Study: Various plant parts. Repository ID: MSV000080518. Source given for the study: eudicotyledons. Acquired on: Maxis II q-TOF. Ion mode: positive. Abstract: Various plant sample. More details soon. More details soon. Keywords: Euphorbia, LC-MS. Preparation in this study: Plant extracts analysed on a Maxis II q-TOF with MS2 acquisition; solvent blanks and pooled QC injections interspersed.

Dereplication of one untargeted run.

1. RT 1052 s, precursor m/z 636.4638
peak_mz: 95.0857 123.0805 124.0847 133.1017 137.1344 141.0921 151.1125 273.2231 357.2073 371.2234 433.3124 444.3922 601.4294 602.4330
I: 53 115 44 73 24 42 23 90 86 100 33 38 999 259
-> C40H62NO5+; most likely C40H58O5 as [M+NH4]+. No structure assigned.
Fragment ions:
- 601.4294 C40H57O4+ (loss of H2O + NH3)
- 371.2234 C23H31O4+
- 357.2073 C22H29O4+
- 273.2231 C19H29O+
- 141.0921 C8H13O2+
- 123.0805 C8H11O+
- 95.0857 C7H11+

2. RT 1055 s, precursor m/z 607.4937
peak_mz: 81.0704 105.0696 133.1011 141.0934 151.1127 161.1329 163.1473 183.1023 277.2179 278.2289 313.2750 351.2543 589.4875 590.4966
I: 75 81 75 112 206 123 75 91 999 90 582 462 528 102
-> Best ion formula, uncertain: C37H67O6+.
Fragment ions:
- 590.4966 C37H66O5+•
- 589.4875 C37H65O5+ (loss of H2O)
- 351.2543 C21H35O4+
- 313.2750 C19H37O3+
- 277.2179 C18H29O2+
- 183.1023 C10H15O3+
- 151.1127 C10H15O+
- 105.0696 C8H9+
- 81.0704 C6H9+

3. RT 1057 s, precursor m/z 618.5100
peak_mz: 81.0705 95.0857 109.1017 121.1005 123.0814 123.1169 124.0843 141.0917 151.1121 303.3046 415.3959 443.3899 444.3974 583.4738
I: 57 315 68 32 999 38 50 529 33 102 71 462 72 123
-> C38H68NO5+; most likely C38H64O5 as [M+NH4]+. No structure assigned.
Fragment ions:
- 583.4738 C38H63O4+ (loss of H2O + NH3)
- 443.3899 C30H51O2+
- 415.3959 C29H51O+
- 303.3046 C22H39+
- 141.0917 C8H13O2+
- 123.0814 C8H11O+
- 109.1017 C8H13+
- 95.0857 C7H11+
- 81.0705 C6H9+

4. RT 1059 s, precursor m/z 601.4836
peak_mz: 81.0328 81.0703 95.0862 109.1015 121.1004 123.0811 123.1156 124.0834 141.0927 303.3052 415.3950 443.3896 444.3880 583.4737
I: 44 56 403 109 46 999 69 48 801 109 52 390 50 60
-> Composition C38H65O5+; not identified further. Another ion of the same compound would help confirm this.
Fragment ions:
- 583.4737 C38H63O4+ (loss of H2O)
- 443.3896 C30H51O2+
- 415.3950 C29H51O+
- 303.3052 C22H39+
- 141.0927 C8H13O2+
- 123.0811 C8H11O+
- 109.1015 C8H13+
- 95.0862 C7H11+
- 81.0703 C6H9+
- 81.0328 C5H5O+

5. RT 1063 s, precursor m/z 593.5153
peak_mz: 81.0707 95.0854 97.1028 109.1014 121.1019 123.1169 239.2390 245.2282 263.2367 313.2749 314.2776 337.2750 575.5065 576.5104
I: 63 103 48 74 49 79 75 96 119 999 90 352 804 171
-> C37H69O5+; most likely C37H68O5 as [M+H]+. No structure assigned. Likely class: Glycerolipids.
Fragment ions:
- 575.5065 C37H67O4+ (loss of H2O)
- 337.2750 C21H37O3+
- 313.2749 C19H37O3+
- 263.2367 C18H31O+
- 245.2282 C18H29+
- 239.2390 C16H31O+
- 109.1014 C8H13+
- 95.0854 C7H11+
- 81.0707 C6H9+

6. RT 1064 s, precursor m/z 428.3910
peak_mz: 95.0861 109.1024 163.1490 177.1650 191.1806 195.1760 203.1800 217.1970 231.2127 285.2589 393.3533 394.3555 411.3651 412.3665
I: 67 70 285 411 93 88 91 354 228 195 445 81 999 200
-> Composition C29H50NO+; not identified further.
Fragment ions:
- 411.3651 C29H47O+ (loss of NH3)
- 393.3533 C29H45+ (loss of H2O + NH3)
- 285.2589 C21H33+
- 231.2127 C17H27+
- 217.1970 C16H25+
- 203.1800 C15H23+
- 195.1760 C13H23O+
- 191.1806 C14H23+
- 177.1650 C13H21+
- 109.1024 C8H13+
- 95.0861 C7H11+

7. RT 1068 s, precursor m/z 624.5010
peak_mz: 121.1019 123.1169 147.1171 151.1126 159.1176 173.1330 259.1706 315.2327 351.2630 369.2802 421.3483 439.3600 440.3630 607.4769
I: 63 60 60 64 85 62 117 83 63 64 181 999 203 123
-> C40H66NO4+; most likely C40H62O4 as [M+NH4]+. No structure assigned.
Fragment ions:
- 607.4769 C40H63O4+ (loss of NH3)
- 439.3600 C30H47O2+
- 421.3483 C30H45O+
- 369.2802 C25H37O2+
- 315.2327 C21H31O2+
- 259.1706 C17H23O2+
- 173.1330 C13H17+
- 151.1126 C10H15O+

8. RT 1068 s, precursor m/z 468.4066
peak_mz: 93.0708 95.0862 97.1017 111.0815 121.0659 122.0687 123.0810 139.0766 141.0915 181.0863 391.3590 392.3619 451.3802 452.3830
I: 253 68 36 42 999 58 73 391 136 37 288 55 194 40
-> Composition C28H54NO4+; not identified further.
Fragment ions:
- 451.3802 C28H51O4+ (loss of NH3)
- 391.3590 C26H47O2+ (loss of C2H7NO2)
- 141.0915 C8H13O2+
- 139.0766 C8H11O2+
- 123.0810 C8H11O+
- 121.0659 C8H9O+
- 111.0815 C7H11O+
- 95.0862 C7H11+
- 93.0708 C7H9+

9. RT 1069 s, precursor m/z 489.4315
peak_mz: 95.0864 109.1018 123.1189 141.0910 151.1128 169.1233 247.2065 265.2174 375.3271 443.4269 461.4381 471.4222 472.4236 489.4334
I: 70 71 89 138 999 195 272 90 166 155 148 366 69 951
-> Composition C32H57O3+; not identified further.
Fragment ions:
- 489.4334 C32H57O3+ precursor
- 471.4222 C32H55O2+ (loss of H2O)
- 461.4381 C31H57O2+ (loss of CO)
- 443.4269 C31H55O+ (loss of CH2O2)
- 375.3271 C25H43O2+
- 265.2174 C17H29O2+
- 247.2065 C17H27O+
- 169.1233 C10H17O2+
- 151.1128 C10H15O+
- 141.0910 C8H13O2+
- 109.1018 C8H13+
- 95.0864 C7H11+

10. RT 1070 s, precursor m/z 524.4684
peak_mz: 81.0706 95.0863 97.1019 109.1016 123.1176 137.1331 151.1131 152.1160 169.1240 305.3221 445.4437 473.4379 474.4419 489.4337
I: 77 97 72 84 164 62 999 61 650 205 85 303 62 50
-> C32H62NO4+; most likely C32H58O4 as [M+NH4]+. No structure assigned.
Fragment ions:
- 489.4337 C32H57O3+ (loss of H2O + NH3)
- 445.4437 C31H57O+ (loss of CH5NO3)
- 305.3221 C22H41+
- 169.1240 C10H17O2+
- 151.1131 C10H15O+
- 137.1331 C10H17+
- 109.1016 C8H13+
- 97.1019 C7H13+
- 95.0863 C7H11+
- 81.0706 C6H9+

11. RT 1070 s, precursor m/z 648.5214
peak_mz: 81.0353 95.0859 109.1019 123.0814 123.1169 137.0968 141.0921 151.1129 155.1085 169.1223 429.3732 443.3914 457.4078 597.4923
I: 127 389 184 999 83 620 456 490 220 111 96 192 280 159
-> Composition C37H71NNaO6+; not identified further. Another ion of the same compound would help confirm this.
Fragment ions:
- 429.3732 C27H50NaO2+
- 169.1223 C10H17O2+
- 151.1129 C10H15O+
- 141.0921 C8H13O2+
- 137.0968 C9H13O+
- 123.0814 C8H11O+
- 109.1019 C8H13+
- 95.0859 C7H11+

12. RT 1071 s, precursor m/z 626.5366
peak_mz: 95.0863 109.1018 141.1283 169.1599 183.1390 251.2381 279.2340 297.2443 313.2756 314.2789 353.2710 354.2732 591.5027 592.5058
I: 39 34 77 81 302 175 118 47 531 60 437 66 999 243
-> Best ion formula, uncertain: C37H72NO6+.
Fragment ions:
- 591.5027 C37H67O5+ (loss of H2O + NH3)
- 353.2710 C21H37O4+
- 313.2756 C19H37O3+
- 297.2443 C18H33O3+
- 279.2340 C18H31O2+
- 251.2381 C17H31O+
- 183.1390 C11H19O2+
- 169.1599 C11H21O+
- 141.1283 C9H17O+

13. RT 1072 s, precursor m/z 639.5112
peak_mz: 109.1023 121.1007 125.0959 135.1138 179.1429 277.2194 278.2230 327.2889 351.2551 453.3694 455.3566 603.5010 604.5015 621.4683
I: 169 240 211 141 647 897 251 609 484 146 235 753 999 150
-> Composition C40H67N2O4+; not identified further. Another ion of the same compound would help confirm this.
Fragment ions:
- 604.5015 C40H64N2O2+•
- 455.3566 C30H47O3+
- 453.3694 C26H49N2O4+
- 351.2551 C21H35O4+
- 327.2889 C20H39O3+
- 179.1429 C12H19O+
- 125.0959 C8H13O+
- 109.1023 C8H13+

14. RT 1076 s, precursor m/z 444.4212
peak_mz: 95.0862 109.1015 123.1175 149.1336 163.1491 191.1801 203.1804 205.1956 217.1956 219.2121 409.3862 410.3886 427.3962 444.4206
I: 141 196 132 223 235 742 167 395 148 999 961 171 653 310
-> C30H54NO+; most likely C30H50O as [M+NH4]+. No structure assigned.
Fragment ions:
- 444.4206 C30H54NO+ precursor
- 427.3962 C30H51O+ (loss of NH3)
- 409.3862 C30H49+ (loss of H2O + NH3)
- 219.2121 C16H27+
- 217.1956 C16H25+
- 205.1956 C15H25+
- 203.1804 C15H23+
- 191.1801 C14H23+
- 109.1015 C8H13+
- 95.0862 C7H11+
Possible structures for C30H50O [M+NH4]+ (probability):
- 22% beta-amyrin, CC1(C)CCC2(C)CCC3(C)C(=CCC4C5(C)CCC(O)C(C)(C)C5CCC43C)C2C1
- 4% CC(C)C1=C2CCC3(C)C(CCC4C5(C)CCC(O)C(C)(C)C5CCC43C)C2(C)CC1
- 74% other

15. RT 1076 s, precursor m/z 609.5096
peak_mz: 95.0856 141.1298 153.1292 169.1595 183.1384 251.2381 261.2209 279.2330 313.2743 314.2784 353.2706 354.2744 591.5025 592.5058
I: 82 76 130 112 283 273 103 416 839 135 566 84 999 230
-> Best ion formula, uncertain: C37H69O6+.
Fragment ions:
- 591.5025 C37H67O5+ (loss of H2O)
- 353.2706 C21H37O4+
- 313.2743 C19H37O3+
- 279.2330 C18H31O2+
- 261.2209 C18H29O+
- 251.2381 C17H31O+
- 183.1384 C11H19O2+
- 169.1595 C11H21O+
- 95.0856 C7H11+

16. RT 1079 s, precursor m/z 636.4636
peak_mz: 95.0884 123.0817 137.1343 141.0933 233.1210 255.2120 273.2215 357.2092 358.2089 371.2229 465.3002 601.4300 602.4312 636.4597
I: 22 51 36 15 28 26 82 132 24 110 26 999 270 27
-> C40H62NO5+; most likely C40H58O5 as [M+NH4]+. No structure assigned.
Fragment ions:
- 636.4597 C40H62NO5+ precursor
- 601.4300 C40H57O4+ (loss of H2O + NH3)
- 371.2229 C23H31O4+
- 357.2092 C22H29O4+
- 273.2215 C19H29O+
- 123.0817 C8H11O+

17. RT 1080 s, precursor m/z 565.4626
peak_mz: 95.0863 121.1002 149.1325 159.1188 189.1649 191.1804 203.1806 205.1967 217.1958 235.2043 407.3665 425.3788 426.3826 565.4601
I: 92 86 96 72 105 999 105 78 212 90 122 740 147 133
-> C38H61O3+; most likely C38H60O3 as [M+H]+. No structure assigned.
Fragment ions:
- 565.4601 C38H61O3+ precursor
- 425.3788 C30H49O+
- 407.3665 C30H47+
- 217.1958 C16H25+
- 205.1967 C15H25+
- 203.1806 C15H23+
- 191.1804 C14H23+
- 189.1649 C14H21+
- 95.0863 C7H11+

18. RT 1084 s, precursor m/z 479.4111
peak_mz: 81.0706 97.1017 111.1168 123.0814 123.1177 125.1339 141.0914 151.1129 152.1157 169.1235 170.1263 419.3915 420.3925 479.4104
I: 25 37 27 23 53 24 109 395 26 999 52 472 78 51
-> Composition C30H55O4+; not identified further. Another ion of the same compound would help confirm this.
Fragment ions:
- 479.4104 C30H55O4+ precursor
- 419.3915 C28H51O2+ (loss of C2H4O2)
- 169.1235 C10H17O2+
- 151.1129 C10H15O+
- 141.0914 C8H13O2+

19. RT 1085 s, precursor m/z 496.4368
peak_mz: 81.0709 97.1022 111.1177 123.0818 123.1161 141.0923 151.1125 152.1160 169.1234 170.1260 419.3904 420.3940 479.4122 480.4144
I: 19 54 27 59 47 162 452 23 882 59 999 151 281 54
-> Best ion formula, uncertain: C30H58NO4+.
Fragment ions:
- 479.4122 C30H55O4+ (loss of NH3)
- 419.3904 C28H51O2+ (loss of C2H7NO2)
- 169.1234 C10H17O2+
- 151.1125 C10H15O+
- 141.0923 C8H13O2+
- 123.0818 C8H11O+
- 97.1022 C7H13+

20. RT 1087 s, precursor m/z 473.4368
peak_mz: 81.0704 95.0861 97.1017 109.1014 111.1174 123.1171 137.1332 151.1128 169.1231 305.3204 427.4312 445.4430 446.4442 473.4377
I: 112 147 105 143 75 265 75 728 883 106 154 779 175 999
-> Best ion formula, uncertain: C32H57O2+.
Fragment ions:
- 473.4377 C32H57O2+ precursor
- 445.4430 C31H57O+ (loss of CO)
- 427.4312 C31H55+ (loss of CH2O2)
- 305.3204 C22H41+
- 169.1231 C10H17O2+
- 151.1128 C10H15O+
- 137.1332 C10H17+
- 111.1174 C8H15+
- 109.1014 C8H13+
- 97.1017 C7H13+
- 95.0861 C7H11+
- 81.0704 C6H9+
